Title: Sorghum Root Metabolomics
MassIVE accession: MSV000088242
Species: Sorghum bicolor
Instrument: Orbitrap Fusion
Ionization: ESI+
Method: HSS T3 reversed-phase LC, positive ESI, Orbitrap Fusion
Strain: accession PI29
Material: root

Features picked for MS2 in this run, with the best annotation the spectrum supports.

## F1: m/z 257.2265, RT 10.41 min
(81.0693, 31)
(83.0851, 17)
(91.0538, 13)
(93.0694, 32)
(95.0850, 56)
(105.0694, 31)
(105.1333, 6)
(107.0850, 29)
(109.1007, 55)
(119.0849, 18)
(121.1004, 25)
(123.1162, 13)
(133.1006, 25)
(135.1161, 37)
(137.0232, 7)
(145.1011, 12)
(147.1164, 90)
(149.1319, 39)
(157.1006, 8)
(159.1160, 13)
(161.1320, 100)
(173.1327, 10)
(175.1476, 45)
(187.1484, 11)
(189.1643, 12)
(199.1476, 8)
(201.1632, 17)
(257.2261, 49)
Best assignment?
Ion formula C19H29+; adduct and structure open. Class: Steroids and steroid derivatives. (p = 1.00).
Peak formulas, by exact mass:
  81.0693: C6H9+ (C13H20 lost)
  83.0851: C6H11+ (C13H18 lost)
  91.0538: C7H7+ (C12H22 lost)
  93.0694: C7H9+ (C12H20 lost)
  95.0850: C7H11+ (C12H18 lost)
  105.0694: C8H9+ (C11H20 lost)
  107.0850: C8H11+ (C11H18 lost)
  109.1007: C8H13+ (C11H16 lost)
  119.0849: C9H11+ (C10H18 lost)
  121.1004: C9H13+ (C10H16 lost)
  123.1162: C9H15+ (C10H14 lost)
  133.1006: C10H13+ (C9H16 lost)
  135.1161: C10H15+ (C9H14 lost)
  145.1011: C11H13+ (C8H16 lost)
  147.1164: C11H15+ (C8H14 lost)
  149.1319: C11H17+ (C8H12 lost)
  157.1006: C12H13+ (C7H16 lost)
  159.1160: C12H15+ (C7H14 lost)
  161.1320: C12H17+ (C7H12 lost)
  173.1327: C13H17+ (C6H12 lost)
  175.1476: C13H19+ (C6H10 lost)
  199.1476: C15H19+ (C4H10 lost)
  201.1632: C15H21+ (C4H8 lost)
  257.2261: C19H29+ (precursor)
Structure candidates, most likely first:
  Androstane-3,17-diol, CC12CCC3C(CCC4CC(O)CCC43C)C1CCC2O as [M+H-2H2O]+ 11%
  CC12CCCC1C1CC=C3CC(O)CCC3(C)C1CC2 as [M+H-H2O]+ 9%
  CC12CCCC=C1CCC1C2CCC2(C)C(O)CCC12 as [M+H-H2O]+ 9%
  not listed 71%

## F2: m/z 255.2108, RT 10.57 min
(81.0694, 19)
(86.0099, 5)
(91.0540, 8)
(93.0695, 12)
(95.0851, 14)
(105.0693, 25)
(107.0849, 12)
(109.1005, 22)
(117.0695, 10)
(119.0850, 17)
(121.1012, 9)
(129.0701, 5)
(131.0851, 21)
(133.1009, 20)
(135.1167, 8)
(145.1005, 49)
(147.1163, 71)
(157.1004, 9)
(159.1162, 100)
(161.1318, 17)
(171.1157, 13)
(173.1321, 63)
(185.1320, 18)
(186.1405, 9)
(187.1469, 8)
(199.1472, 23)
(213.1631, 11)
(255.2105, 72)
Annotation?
Ion formula C19H27+; adduct and structure open. Class: Steroids and steroid derivatives. (p = 1.00).
Peak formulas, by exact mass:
  81.0694: C6H9+ (C13H18 lost)
  91.0540: C7H7+ (C12H20 lost)
  93.0695: C7H9+ (C12H18 lost)
  95.0851: C7H11+ (C12H16 lost)
  105.0693: C8H9+ (C11H18 lost)
  107.0849: C8H11+ (C11H16 lost)
  109.1005: C8H13+ (C11H14 lost)
  117.0695: C9H9+ (C10H18 lost)
  119.0850: C9H11+ (C10H16 lost)
  121.1012: C9H13+ (C10H14 lost)
  129.0701: C10H9+ (C9H18 lost)
  131.0851: C10H11+ (C9H16 lost)
  133.1009: C10H13+ (C9H14 lost)
  135.1167: C10H15+ (C9H12 lost)
  145.1005: C11H13+ (C8H14 lost)
  147.1163: C11H15+ (C8H12 lost)
  157.1004: C12H13+ (C7H14 lost)
  159.1162: C12H15+ (C7H12 lost)
  161.1318: C12H17+ (C7H10 lost)
  171.1157: C13H15+ (C6H12 lost)
  173.1321: C13H17+ (C6H10 lost)
  185.1320: C14H17+ (C5H10 lost)
  187.1469: C14H19+ (C5H8 lost)
  199.1472: C15H19+ (C4H8 lost)
  213.1631: C16H21+ (C3H6 lost)
  255.2105: C19H27+ (precursor)

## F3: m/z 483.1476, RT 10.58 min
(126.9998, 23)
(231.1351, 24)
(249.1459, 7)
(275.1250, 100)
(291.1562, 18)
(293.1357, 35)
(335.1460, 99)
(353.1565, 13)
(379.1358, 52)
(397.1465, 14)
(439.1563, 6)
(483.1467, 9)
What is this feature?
Ion C20H28NaO12+, likely [M+Na]+ of C20H28O12; structure open. (p = 0.98).
Peak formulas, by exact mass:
  126.9998: C3H4NaO4+
  231.1351: C13H20NaO2+
  249.1459: C13H22NaO3+
  275.1250: C14H20NaO4+
  291.1562: C15H24NaO4+ (C5H4O8 lost)
  293.1357: C14H22NaO5+ (C6H6O7 lost)
  335.1460: C16H24NaO6+ (C4H4O6 lost)
  353.1565: C16H26NaO7+ (C4H2O5 lost)
  379.1358: C17H24NaO8+ (C3H4O4 lost)
  397.1465: C19H25O9+ (CH3NaO3 lost)
  439.1563: C19H28NaO10+ (CO2 lost)
  483.1467: C20H28NaO12+ (precursor)

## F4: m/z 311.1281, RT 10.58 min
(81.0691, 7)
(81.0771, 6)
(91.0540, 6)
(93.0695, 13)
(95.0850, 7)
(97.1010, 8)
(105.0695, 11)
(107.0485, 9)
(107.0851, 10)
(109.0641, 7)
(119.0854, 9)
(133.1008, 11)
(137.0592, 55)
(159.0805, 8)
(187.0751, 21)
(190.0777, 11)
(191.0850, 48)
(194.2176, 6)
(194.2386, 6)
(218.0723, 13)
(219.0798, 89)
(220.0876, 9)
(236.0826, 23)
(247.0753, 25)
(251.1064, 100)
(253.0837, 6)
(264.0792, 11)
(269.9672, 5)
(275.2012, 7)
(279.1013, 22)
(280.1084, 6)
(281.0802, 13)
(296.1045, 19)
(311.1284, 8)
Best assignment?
Ion formula C19H19O4+; adduct and structure open. (p = 1.00).
Peak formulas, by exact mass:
  81.0691: C6H9+
  91.0540: C7H7+
  93.0695: C7H9+
  95.0850: C7H11+
  97.1010: C7H13+
  105.0695: C8H9+
  107.0485: C7H7O+
  107.0851: C8H11+
  109.0641: C7H9O+
  119.0854: C9H11+ (C10H8O4 lost)
  133.1008: C10H13+ (C9H6O4 lost)
  137.0592: C8H9O2+ (C11H10O2 lost)
  159.0805: C11H11O+ (C8H8O3 lost)
  187.0751: C12H11O2+ (C7H8O2 lost)
  190.0777: C15H10+•
  191.0850: C15H11+ (C4H8O4 lost)
  218.0723: C16H10O+•
  219.0798: C16H11O+ (C3H8O3 lost)
  236.0826: C16H12O2+•
  251.1064: C17H15O2+ (C2H4O2 lost)
  279.1013: C18H15O3+ (CH4O lost)
  281.0802: C17H13O4+ (C2H6 lost)
  311.1284: C19H19O4+ (precursor)

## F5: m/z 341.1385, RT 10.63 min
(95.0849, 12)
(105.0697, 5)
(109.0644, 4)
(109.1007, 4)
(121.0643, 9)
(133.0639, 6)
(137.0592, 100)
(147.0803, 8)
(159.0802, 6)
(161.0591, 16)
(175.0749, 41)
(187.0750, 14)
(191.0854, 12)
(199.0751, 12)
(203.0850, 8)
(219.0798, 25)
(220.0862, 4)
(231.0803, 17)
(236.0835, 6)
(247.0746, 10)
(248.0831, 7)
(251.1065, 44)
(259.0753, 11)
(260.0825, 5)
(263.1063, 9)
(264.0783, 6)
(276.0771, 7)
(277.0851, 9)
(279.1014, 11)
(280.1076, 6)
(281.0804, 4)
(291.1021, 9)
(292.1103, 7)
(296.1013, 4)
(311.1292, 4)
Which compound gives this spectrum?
Ion formula C20H21O5+; adduct and structure open. (p = 1.00).
Peak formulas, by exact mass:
  95.0849: C7H11+
  105.0697: C8H9+
  109.0644: C7H9O+
  109.1007: C8H13+
  121.0643: C8H9O+
  133.0639: C9H9O+
  137.0592: C8H9O2+
  147.0803: C10H11O+ (C10H10O4 lost)
  159.0802: C11H11O+ (C9H10O4 lost)
  161.0591: C10H9O2+ (C10H12O3 lost)
  175.0749: C11H11O2+ (C9H10O3 lost)
  187.0750: C12H11O2+ (C8H10O3 lost)
  191.0854: C15H11+ (C5H10O5 lost)
  199.0751: C13H11O2+ (C7H10O3 lost)
  203.0850: C16H11+ (C4H10O5 lost)
  219.0798: C16H11O+ (C4H10O4 lost)
  231.0803: C17H11O+ (C3H10O4 lost)
  247.0746: C17H11O2+ (C3H10O3 lost)
  251.1065: C17H15O2+ (C3H6O3 lost)
  263.1063: C18H15O2+ (C2H6O3 lost)
  277.0851: C18H13O3+ (C2H8O2 lost)
  281.0804: C17H13O4+ (C3H8O lost)
Structure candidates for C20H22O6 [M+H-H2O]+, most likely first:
  Dehydrodiconiferyl alcohol, COc1cc(C2Oc3c(OC)cc(C=CCO)cc3C2CO)ccc1O 10%
  COc1cc(C2Oc3cc(C=CCO)cc(OC)c3C2CO)ccc1O 3%
  not listed 87%

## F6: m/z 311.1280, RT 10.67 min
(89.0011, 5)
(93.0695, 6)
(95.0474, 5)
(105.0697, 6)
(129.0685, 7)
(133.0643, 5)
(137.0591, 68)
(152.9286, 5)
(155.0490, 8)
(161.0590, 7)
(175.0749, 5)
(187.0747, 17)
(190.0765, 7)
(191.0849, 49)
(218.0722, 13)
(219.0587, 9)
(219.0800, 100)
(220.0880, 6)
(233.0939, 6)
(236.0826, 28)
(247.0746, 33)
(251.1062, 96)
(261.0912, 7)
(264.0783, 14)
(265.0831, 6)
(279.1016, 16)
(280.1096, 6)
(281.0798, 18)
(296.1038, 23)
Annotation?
Ion formula C19H19O4+; adduct and structure open. (p = 1.00).
Peak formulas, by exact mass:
  93.0695: C7H9+
  105.0697: C8H9+
  129.0685: C10H9+ (C9H10O4 lost)
  133.0643: C9H9O+ (C10H10O3 lost)
  137.0591: C8H9O2+ (C11H10O2 lost)
  155.0490: C11H7O+ (C8H12O3 lost)
  161.0590: C10H9O2+ (C9H10O2 lost)
  175.0749: C11H11O2+ (C8H8O2 lost)
  187.0747: C12H11O2+ (C7H8O2 lost)
  191.0849: C15H11+ (C4H8O4 lost)
  218.0722: C16H10O+•
  219.0800: C16H11O+ (C3H8O3 lost)
  236.0826: C16H12O2+•
  247.0746: C17H11O2+ (C2H8O2 lost)
  251.1062: C17H15O2+ (C2H4O2 lost)
  281.0798: C17H13O4+ (C2H6 lost)
  296.1038: C18H16O4+•

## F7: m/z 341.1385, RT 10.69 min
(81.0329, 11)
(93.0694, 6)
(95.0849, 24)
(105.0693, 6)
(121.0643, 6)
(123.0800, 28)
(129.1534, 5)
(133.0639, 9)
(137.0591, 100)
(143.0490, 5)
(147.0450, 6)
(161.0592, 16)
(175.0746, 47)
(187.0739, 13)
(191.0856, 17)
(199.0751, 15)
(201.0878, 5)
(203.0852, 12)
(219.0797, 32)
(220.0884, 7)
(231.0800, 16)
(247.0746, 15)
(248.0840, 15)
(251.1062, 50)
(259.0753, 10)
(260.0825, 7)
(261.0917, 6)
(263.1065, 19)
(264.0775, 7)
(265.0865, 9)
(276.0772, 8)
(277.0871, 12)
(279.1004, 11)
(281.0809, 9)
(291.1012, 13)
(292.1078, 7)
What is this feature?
Ion formula C20H21O5+; adduct and structure open. (p = 1.00).
Peak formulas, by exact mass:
  81.0329: C5H5O+
  93.0694: C7H9+
  95.0849: C7H11+
  105.0693: C8H9+
  121.0643: C8H9O+
  123.0800: C8H11O+
  133.0639: C9H9O+
  137.0591: C8H9O2+
  143.0490: C10H7O+ (C10H14O4 lost)
  161.0592: C10H9O2+ (C10H12O3 lost)
  175.0746: C11H11O2+ (C9H10O3 lost)
  187.0739: C12H11O2+ (C8H10O3 lost)
  191.0856: C15H11+ (C5H10O5 lost)
  199.0751: C13H11O2+ (C7H10O3 lost)
  203.0852: C16H11+ (C4H10O5 lost)
  219.0797: C16H11O+ (C4H10O4 lost)
  231.0800: C17H11O+ (C3H10O4 lost)
  247.0746: C17H11O2+ (C3H10O3 lost)
  251.1062: C17H15O2+ (C3H6O3 lost)
  263.1065: C18H15O2+ (C2H6O3 lost)
  279.1004: C18H15O3+ (C2H6O2 lost)
  291.1012: C19H15O3+ (CH6O2 lost)
Structure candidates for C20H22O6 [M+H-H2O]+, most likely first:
  Dehydrodiconiferyl alcohol, COc1cc(C2Oc3c(OC)cc(C=CCO)cc3C2CO)ccc1O 9%
  COc1cc(C2Oc3cc(C=CCO)cc(OC)c3C2CO)ccc1O 3%
  not listed 88%

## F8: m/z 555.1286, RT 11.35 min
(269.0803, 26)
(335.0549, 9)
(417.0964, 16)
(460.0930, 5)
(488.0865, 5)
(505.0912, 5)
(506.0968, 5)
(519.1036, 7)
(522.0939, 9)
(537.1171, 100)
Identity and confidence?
Ion C31H23O10+, likely [M+H]+ of C31H22O10; structure open. (p = 0.96).
Peak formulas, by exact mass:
  269.0803: C16H13O4+
  505.0912: C30H17O8+ (CH6O2 lost)
  537.1171: C31H21O9+ (H2O lost)

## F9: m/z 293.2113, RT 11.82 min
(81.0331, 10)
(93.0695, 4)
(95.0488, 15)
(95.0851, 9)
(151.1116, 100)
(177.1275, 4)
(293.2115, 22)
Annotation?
Ion formula C18H29O3+; adduct and structure open. (p = 1.00).
Peak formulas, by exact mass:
  81.0331: C5H5O+
  93.0695: C7H9+
  95.0488: C6H7O+ (C12H22O2 lost)
  95.0851: C7H11+ (C11H18O3 lost)
  151.1116: C10H15O+ (C8H14O2 lost)
  177.1275: C12H17O+ (C6H12O2 lost)
  293.2115: C18H29O3+ (precursor)
Structure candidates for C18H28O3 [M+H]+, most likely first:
  CCCCCc1ccc(C=CCCCCCCC(=O)O)o1 (in silico) 12%
  not listed 88%

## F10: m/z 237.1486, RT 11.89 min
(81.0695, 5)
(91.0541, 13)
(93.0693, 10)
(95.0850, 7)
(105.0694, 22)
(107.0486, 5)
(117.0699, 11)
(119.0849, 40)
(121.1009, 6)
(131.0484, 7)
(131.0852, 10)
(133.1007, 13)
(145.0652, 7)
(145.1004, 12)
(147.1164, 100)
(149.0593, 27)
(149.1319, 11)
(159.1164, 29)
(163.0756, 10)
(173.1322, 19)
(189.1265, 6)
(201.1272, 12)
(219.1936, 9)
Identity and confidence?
Ion C14H21O3+, likely [M+H]+ of C14H20O3; structure open. (p = 0.91).
Peak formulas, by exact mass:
  81.0695: C6H9+ (C8H12O3 lost)
  91.0541: C7H7+ (C7H14O3 lost)
  93.0693: C7H9+ (C7H12O3 lost)
  95.0850: C7H11+ (C7H10O3 lost)
  105.0694: C8H9+ (C6H12O3 lost)
  107.0486: C7H7O+ (C7H14O2 lost)
  117.0699: C9H9+ (C5H12O3 lost)
  119.0849: C9H11+ (C5H10O3 lost)
  121.1009: C9H13+ (C5H8O3 lost)
  131.0852: C10H11+ (C4H10O3 lost)
  133.1007: C10H13+ (C4H8O3 lost)
  145.1004: C11H13+ (C3H8O3 lost)
  147.1164: C11H15+ (C3H6O3 lost)
  149.0593: C9H9O2+ (C5H12O lost)
  149.1319: C11H17+ (C3H4O3 lost)
  159.1164: C12H15+ (C2H6O3 lost)
  163.0756: C10H11O2+ (C4H10O lost)
  173.1322: C13H17+ (CH2O2 + H2O lost)
  189.1265: C13H17O+ (CH4O2 lost)
  201.1272: C14H17O+ (2 H2O lost)

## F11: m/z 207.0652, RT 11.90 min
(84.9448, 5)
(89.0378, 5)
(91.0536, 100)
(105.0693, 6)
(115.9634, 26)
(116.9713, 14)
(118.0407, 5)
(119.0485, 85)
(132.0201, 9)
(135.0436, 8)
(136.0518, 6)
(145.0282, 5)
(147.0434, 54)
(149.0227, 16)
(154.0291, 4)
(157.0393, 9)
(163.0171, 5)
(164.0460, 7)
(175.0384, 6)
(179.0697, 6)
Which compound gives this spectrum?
Ion formula C11H11O4+; adduct and structure open. Class: Cinnamic acids and derivatives. (p = 1.00).
Peak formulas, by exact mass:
  89.0378: C7H5+ (C4H6O4 lost)
  91.0536: C7H7+ (C4H4O4 lost)
  105.0693: C8H9+ (C3H2O4 lost)
  119.0485: C8H7O+ (C3H4O3 lost)
  135.0436: C8H7O2+ (C3H4O2 lost)
  145.0282: C9H5O2+ (C2H6O2 lost)
  147.0434: C9H7O2+ (C2H4O2 lost)
  149.0227: C8H5O3+ (C3H6O lost)
  175.0384: C10H7O3+ (CH4O lost)
  179.0697: C10H11O3+ (CO lost)

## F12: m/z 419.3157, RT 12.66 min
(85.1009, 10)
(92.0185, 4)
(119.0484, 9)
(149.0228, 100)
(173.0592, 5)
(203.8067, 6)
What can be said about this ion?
Ion formula C26H43O4+; adduct and structure open. Class: Benzene and substituted derivatives. (p = 0.98).
Peak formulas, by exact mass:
  85.1009: C6H13+
  119.0484: C8H7O+
  149.0228: C8H5O3+
  173.0592: C11H9O2+

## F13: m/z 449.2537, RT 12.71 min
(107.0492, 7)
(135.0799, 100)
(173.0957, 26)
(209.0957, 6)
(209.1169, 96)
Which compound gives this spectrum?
Ion C25H37O7+, likely [M+H]+ of C25H36O7; structure open. Class: Benzene and substituted derivatives. (p = 0.96).
Peak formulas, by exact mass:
  107.0492: C7H7O+
  135.0799: C9H11O+
  173.0957: C12H13O+
  209.0957: C15H13O+
  209.1169: C12H17O3+
Structure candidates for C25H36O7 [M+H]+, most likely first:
  CC(C)(c1ccc(OCC(O)CO)cc1)c1ccc(OCC(O)COCCCCO)cc1 (in silico) 11%
  not listed 89%

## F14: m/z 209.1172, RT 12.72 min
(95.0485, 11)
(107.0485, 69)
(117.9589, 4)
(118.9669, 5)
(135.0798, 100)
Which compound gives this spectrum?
Ion formula C12H17O3+; adduct and structure open. (p = 0.99).
Peak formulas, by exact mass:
  95.0485: C6H7O+ (C6H10O2 lost)
  107.0485: C7H7O+ (C5H10O2 lost)
  135.0798: C9H11O+ (C3H6O2 lost)

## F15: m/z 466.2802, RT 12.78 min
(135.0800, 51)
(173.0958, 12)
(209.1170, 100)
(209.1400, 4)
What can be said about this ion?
Ion C25H40NO7+, likely [M+NH4]+ of C25H36O7; structure open. Class: Benzene and substituted derivatives. (p = 0.99).
Peak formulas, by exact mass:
  135.0800: C9H11O+
  173.0958: C12H13O+
  209.1170: C12H17O3+

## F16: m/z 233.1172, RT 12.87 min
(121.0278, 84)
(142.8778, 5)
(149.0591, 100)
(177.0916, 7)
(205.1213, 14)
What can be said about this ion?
Ion formula C14H17O3+; adduct and structure open. Class: Organooxygen compounds. (p = 1.00).
Peak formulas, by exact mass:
  121.0278: C7H5O2+ (C7H12O lost)
  149.0591: C9H9O2+ (C5H8O lost)
  205.1213: C13H17O2+ (CO lost)

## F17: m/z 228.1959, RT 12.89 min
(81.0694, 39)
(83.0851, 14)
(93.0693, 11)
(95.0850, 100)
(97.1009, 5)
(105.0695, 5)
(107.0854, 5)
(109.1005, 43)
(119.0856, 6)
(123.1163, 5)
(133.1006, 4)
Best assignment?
Ion formula C13H26NO2+; adduct and structure open. (p = 1.00).
Peak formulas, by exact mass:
  81.0694: C6H9+ (C7H17NO2 lost)
  83.0851: C6H11+ (C7H15NO2 lost)
  93.0693: C7H9+ (C6H17NO2 lost)
  95.0850: C7H11+ (C6H15NO2 lost)
  97.1009: C7H13+ (C6H13NO2 lost)
  105.0695: C8H9+ (C5H17NO2 lost)
  107.0854: C8H11+ (C5H15NO2 lost)
  109.1005: C8H13+ (C5H13NO2 lost)
  119.0856: C9H11+ (C4H15NO2 lost)
  123.1163: C9H15+ (C4H11NO2 lost)
  133.1006: C10H13+ (C3H13NO2 lost)

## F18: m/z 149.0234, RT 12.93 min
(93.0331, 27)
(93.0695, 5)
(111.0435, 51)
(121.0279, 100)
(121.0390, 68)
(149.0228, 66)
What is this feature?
Ion formula C8H5O3+; adduct and structure open. May be an in-source fragment. (p = 1.00).
Peak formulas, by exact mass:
  93.0331: C6H5O+ (C2O2 lost)
  121.0279: C7H5O2+ (CO lost)
  149.0228: C8H5O3+ (precursor)
